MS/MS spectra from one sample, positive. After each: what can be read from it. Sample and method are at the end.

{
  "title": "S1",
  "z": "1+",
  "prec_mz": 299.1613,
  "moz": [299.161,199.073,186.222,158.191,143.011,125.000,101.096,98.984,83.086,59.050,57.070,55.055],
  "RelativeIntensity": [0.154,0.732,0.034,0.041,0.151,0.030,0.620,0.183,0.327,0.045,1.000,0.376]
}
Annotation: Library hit: Bis(2-butoxyethyl) hydrogen phosphate; C12H27O6P; [M+H]+; CCCCOCCOP(=O)(O)OCCOCCCC. Isomers are not excluded. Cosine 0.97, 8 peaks. Observed at 6.6 min.
Peaks: 55.055 = C4H7+; 57.070 = C4H9+ (*CCCC); 59.050 = C3H7O+; 83.086 = C6H11+; 98.984 = H4O4P+; 101.096 = C6H13O+ (*CCOCCCC); 143.011 = C2H8O5P+; 199.073 = C6H16O5P+ (*OP(=O)(O)OCCOCCCC); 299.161 = precursor

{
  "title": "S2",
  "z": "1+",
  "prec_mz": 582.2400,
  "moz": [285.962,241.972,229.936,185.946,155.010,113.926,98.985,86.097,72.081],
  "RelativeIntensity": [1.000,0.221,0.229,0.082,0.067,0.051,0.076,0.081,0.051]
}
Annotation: No confident match or formula. Observed at 6.7 min.

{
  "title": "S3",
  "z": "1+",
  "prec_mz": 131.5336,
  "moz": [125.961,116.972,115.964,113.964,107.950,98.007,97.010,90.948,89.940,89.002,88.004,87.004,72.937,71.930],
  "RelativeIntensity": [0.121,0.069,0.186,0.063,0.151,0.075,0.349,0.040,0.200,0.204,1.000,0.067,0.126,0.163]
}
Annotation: No confident match or formula. Observed at 6.7 min.

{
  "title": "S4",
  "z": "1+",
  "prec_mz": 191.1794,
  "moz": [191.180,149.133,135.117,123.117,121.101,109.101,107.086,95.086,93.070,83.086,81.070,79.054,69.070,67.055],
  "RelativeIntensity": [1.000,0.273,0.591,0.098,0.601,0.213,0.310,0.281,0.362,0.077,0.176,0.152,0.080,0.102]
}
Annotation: Ion formula C14H23+; adduct and structure open. Confidence 1.00. Observed at 7.0 min.
Peaks: 67.055 = C5H7+; 69.070 = C5H9+; 79.054 = C6H7+; 81.070 = C6H9+; 83.086 = C6H11+; 93.070 = C7H9+ (C7H14 lost); 95.086 = C7H11+ (C7H12 lost); 107.086 = C8H11+ (C6H12 lost); 109.101 = C8H13+ (C6H10 lost); 121.101 = C9H13+ (C5H10 lost); 123.117 = C9H15+ (C5H8 lost); 135.117 = C10H15+ (C4H8 lost); 149.133 = C11H17+ (C3H6 lost); 191.180 = precursor

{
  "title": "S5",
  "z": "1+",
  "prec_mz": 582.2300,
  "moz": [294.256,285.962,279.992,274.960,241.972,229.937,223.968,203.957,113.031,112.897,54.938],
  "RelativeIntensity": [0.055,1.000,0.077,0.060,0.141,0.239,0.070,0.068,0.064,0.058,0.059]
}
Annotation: Not annotated. Observed at 7.3 min.

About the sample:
Species: Mus musculus
Instrument: Q Exactive
Preparation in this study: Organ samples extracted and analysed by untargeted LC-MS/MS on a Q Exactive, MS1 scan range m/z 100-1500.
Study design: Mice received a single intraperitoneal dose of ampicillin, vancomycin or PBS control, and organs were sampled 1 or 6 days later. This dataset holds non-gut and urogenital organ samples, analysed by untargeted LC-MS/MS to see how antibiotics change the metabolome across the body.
This injection: material: spleen; sex: female
Project: ABX 3D Mouse Plates 22-28
Accession: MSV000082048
